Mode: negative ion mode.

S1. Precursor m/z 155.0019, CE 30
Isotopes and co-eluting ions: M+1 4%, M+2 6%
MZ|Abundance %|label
79.958|100|
94.981|32|CH3O3S- (loss of C2H4O2)
59.014|21|C2H3O2- (loss of CH4O3S)
155.002|3|C3H7O5S- precursor
80.964|3|
136.992|3|
Annotation: Ion formula C3H7O5S-; adduct and structure open. Class: Organic sulfonic acids and derivatives. Estimated probability 1.00. RT = 3.4 min

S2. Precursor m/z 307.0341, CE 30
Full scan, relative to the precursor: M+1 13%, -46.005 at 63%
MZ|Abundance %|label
155.001|100|C3H7O5S-
94.982|3|
Annotation: Ion formula C7H15O11S-; adduct and structure open. Another ion of the same compound would help confirm this. Estimated probability 0.95. RT = 3.4 min

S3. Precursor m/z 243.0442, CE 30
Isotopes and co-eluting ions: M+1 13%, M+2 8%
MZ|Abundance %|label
74.991|100|C2H3OS-
138.050|18|C8H10S-•
61.989|16|
172.043|12|C7H10NO2S- (loss of C2HNO2)
96.049|8|
216.030|7|
94.028|6|
69.036|5|C4H5O-
110.028|5|
98.024|5|C4H4NO2-
126.020|4|
144.017|4|
138.022|4|
71.991|3|
71.013|3|
62.990|2|
Annotation: Ion formula C9H11N2O4S-; adduct and structure open. Class: Carboxylic acids and derivatives. Estimated probability 0.95. RT = 3.5 min

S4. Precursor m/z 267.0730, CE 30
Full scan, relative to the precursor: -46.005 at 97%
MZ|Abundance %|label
135.033|100|C7H5NO2-•
92.027|31|
61.991|17|
133.016|17|
98.953|15|
59.013|4|C2H3O2-
Annotation: Ion formula C10H11N4O5-; adduct and structure open. Estimated probability 1.00. RT = 3.5 min

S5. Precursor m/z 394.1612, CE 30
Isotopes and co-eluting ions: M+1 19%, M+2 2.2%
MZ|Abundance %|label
350.134|100|C16H20N3O6- (loss of C2H4O)
145.062|18|C5H9N2O3-
288.134|17|C15H18N3O3-
164.072|15|C9H10NO2-
158.093|14|C6H12N3O2-
146.061|13|C9H8NO-
275.101|12|C11H17NO7-•
231.111|6|
214.082|6|C8H12N3O4-
221.092|6|C11H13N2O3-
74.024|5|C2H4NO2-
204.065|5|
160.070|4|
270.136|4|
101.073|4|
332.131|3|
127.050|3|
167.045|3|
203.085|3|
222.084|3|
217.098|3|
186.055|2|
Annotation: Ion C18H24N3O7-, likely [M-H]- of C18H25N3O7; structure open. Estimated probability 0.97. RT = 3.6 min.
Possible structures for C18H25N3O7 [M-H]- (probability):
Glu-Phe-Thr, CC(O)C(NC(=O)C(Cc1ccccc1)NC(=O)C(N)CCC(=O)O)C(=O)O (20%)
none of these (80%)

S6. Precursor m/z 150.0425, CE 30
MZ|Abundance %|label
66.009|100|
133.014|45|
90.010|19|C4N3- (loss of CH4N2O)
80.024|18|C3H2N3- (loss of C2H2N2O)
61.990|16|
Annotation: Ion formula C5H4N5O-; adduct and structure open. Class: Imidazopyrimidines. Estimated probability 1.00. RT = 3.6 min

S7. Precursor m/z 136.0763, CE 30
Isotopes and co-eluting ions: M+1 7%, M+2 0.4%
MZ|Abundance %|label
106.042|100|C7H6O-•
66.003|16|
136.076|14|C8H10NO- precursor
65.997|8|
66.009|5|
61.989|5|
107.048|5|
105.958|2|
Annotation: Ion formula C8H10NO-; adduct and structure open. Estimated probability 0.97. RT = 3.6 min

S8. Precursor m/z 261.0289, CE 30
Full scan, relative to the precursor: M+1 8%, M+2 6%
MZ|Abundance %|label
96.960|100|HO4S-
261.029|23|C6H13O9S- precursor
181.071|9|C6H13O6- (loss of SO3)
89.025|4|C3H5O3-
101.025|4|
79.958|4|
59.013|3|
Annotation: Ion C6H13O9S-, likely [M-H]- of C6H14O9S; structure open. Class: Organic sulfuric acids and derivatives. Estimated probability 0.99. RT = 3.6 min.
Possible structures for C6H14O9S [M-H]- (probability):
O=S(=O)(O)OCC(O)C(O)C(O)C(O)CO (in silico) (11%)
none of these (89%)

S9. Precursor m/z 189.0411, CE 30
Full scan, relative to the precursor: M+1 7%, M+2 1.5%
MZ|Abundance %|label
99.008|100|C4H3O3- (loss of C3H6O3)
86.000|68|
129.020|52|C5H5O4- (loss of C2H4O2)
113.995|22|C4H2O4-•
68.998|19|C3HO2-
98.001|14|C4H2O3-•
71.014|11|C3H3O2-
73.030|9|C3H5O2-
41.004|8|C2HO-
58.006|8|
70.007|4|
96.993|4|C4HO3- (loss of C3H8O3)
174.016|3|
Annotation: Ion formula C7H9O6-; adduct and structure open. Estimated probability 0.91. RT = 3.7 min

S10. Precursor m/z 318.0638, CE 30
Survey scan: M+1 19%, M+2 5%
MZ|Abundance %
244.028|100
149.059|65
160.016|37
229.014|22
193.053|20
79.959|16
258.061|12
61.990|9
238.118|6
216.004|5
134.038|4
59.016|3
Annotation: No confident match or formula. RT = 3.7 min

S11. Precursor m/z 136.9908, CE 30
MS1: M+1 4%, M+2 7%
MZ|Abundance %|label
80.965|100|HO3S- (loss of C3H4O)
76.967|77|
79.956|42|
63.964|28|
80.974|21|
78.987|10|CH3O2S- (loss of C2H2O2)
Annotation: Ion formula C3H5O4S-; adduct and structure open. Estimated probability 0.99. RT = 3.8 min

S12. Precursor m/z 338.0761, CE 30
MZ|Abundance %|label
141.017|100|C7H3F2O-
136.991|93|
80.968|72|
59.014|68|C2H3O2-
248.980|21|
171.114|12|
Annotation: Formula C15H15F2N3O2S ([M-H]-), rings plus double bonds: 9. No structure assigned. RT = 3.8 min

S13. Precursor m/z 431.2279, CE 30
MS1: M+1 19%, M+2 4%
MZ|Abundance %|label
228.101|100|
114.058|81|
387.233|68|
327.165|40|
357.216|36|
431.225|33|C22H31N4O5- precursor
87.055|26|C3H7N2O-
182.047|26|C11H6N2O-•
387.217|25|C21H29N3O4-•
316.159|11|C21H20N2O-•
316.172|11|
129.106|11|
251.114|10|C11H15N4O3-
186.129|9|C13H16N-
186.119|9|
59.019|7|
Annotation: Ion C22H31N4O5-, likely [M-H]- of C22H32N4O5; structure open. Class: Polypeptides. Estimated probability 0.93. RT = 3.8 min.
Possible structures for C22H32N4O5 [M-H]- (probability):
CC(N)C(=O)NC(C(=O)NC(Cc1ccccc1)C(=O)N1CCCC1C(=O)O)C(C)C (in silico) (8%)
CC(N)C(=O)NC(Cc1ccccc1)C(=O)NC(C(=O)N1CCCC1C(=O)O)C(C)C (in silico) (8%)
none of these (84%)

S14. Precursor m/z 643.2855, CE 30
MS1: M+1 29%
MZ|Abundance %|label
643.289|100|C31H48O12P- precursor
315.051|3|
463.234|2|
153.000|2|
327.234|2|C22H31O2-
463.210|2|
241.012|1|C6H10O8P-
283.242|1|C21H31-
Annotation: Fragments are those of a lysophosphatidylinositol. Mass fits LPI 22:6, C31H49O12P, as [M-H]-. RT = 3.9 min

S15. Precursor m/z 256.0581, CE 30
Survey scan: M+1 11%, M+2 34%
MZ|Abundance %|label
59.014|100|C2H3O2-
182.051|38|
61.988|15|
80.971|8|
61.993|7|
Annotation: Ion formula C8H15ClNO6-; adduct and structure open. Class: Organooxygen compounds. Another ion of the same compound would help confirm this. Estimated probability 0.98. RT = 4.1 min

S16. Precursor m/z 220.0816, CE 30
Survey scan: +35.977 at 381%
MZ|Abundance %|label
60.993|100|CHO3-
59.015|80|C2H3O2-
61.989|37|
100.041|18|C4H6NO2-
42.002|12|
149.061|5|
58.029|5|
Annotation: Ion formula C8H14NO6-; adduct and structure open. Class: Organooxygen compounds. Estimated probability 1.00. RT = 4.1 min

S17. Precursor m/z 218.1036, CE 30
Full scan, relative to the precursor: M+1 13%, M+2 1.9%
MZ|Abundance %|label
88.041|100|C3H6NO2-
71.051|93|C4H7O-
146.081|90|
59.015|36|
60.018|17|
44.014|14|CH2NO-
99.044|13|C5H7O2-
116.075|10|
71.014|9|C3H3O2-
42.000|5|
157.987|3|
60.993|3|
130.090|3|
129.057|3|C6H9O3- (loss of C3H7NO2)
128.074|2|
Annotation: Putatively pantothenic acid (C9H17NO5, [M-H]-): CC(C)(CO)C(O)C(=O)NCCC(=O)O. Class: Organooxygen compounds. RT = 4.3 min

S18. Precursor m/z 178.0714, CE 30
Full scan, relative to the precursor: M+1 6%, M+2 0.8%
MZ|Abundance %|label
60.994|100|CHO3-
59.014|29|C2H3O2-
61.018|16|
58.006|8|
60.018|4|
Annotation: Ion formula C6H12NO5-; adduct and structure open. Estimated probability 0.99. RT = 4.3 min

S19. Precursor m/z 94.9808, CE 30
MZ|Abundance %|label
76.971|100|CHO2S- (loss of H2O)
59.968|17|
Annotation: Ion formula CH3O3S-; adduct and structure open. Estimated probability 1.00. RT = 4.5 min.
Possible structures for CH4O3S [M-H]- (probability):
Methanesulfonic acid, CS(=O)(=O)O (6%)
hydroxymethanesulfinic acid, O=S(O)CO (4%)
sulfanylmethanetriol, OC(O)(O)S (3%)
none of these (87%)

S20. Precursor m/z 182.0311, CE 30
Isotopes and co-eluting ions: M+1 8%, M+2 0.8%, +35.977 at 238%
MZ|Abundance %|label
41.999|100|CNO-
69.009|23|C2HN2O-
112.016|12|
111.027|7|
96.022|5|
Annotation: Ion C5H4N5O3-, likely [M-H]- of C5H5N5O3; structure open. Estimated probability 0.99. RT = 4.5 min.
Possible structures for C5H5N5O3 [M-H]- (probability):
Spiroiminodihydantoin, NC1=NC2(NC(=O)NC2=O)C(=O)N1 (23%)
5-amino-3,7-dihydropurine-2,6,8-trione, NC12NC(=O)N=C1NC(=O)NC2=O (12%)
2-amino-4-hydroxy-1,9-dihydropurine-6,8-dione, NC1=NC2(O)NC(=O)N=C2C(=O)N1 (5%)
none of these (60%)

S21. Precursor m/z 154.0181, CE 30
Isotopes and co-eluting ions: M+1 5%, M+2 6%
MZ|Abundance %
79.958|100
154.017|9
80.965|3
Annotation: Ion C3H8NO4S-, likely [M-H]- of C3H9NO4S; structure open. Class: Organic sulfonic acids and derivatives. Estimated probability 1.00. RT = 4.7 min

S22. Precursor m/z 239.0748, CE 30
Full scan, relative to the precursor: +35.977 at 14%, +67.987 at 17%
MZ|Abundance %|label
59.014|100|C2H3O2-
71.014|20|C3H3O2-
89.025|10|C3H5O3-
85.028|4|
119.037|3|
113.023|3|
Annotation: Ion formula C8H15O8-; adduct and structure open. Estimated probability 0.99. RT = 4.8 min.
Possible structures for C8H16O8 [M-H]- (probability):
2-(2,2-dihydroxyethoxy)-6-(hydroxymethyl)oxane-3,4,5-triol, OCC1OC(OCC(O)O)C(O)C(O)C1O (5%)
glycero-galacto-Octulose, OCC(O)C1OC(O)(CO)C(O)C(O)C1O (5%)
2-(1,2-dihydroxyethoxy)-6-(hydroxymethyl)oxane-3,4,5-triol, OCC(O)OC1OC(CO)C(O)C(O)C1O (5%)
6-(1,2,3-trihydroxypropyl)oxane-2,3,4,5-tetrol, OCC(O)C(O)C1OC(O)C(O)C(O)C1O (4%)
none of these (81%)

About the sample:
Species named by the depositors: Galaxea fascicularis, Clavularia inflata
Instrument: ABI Sciex 6600 TripleTOF
Time: 72 h
Method: HILIC, negative mode
Material: whole coral holobiont
Treatment: heat stress (33 °C)
Sample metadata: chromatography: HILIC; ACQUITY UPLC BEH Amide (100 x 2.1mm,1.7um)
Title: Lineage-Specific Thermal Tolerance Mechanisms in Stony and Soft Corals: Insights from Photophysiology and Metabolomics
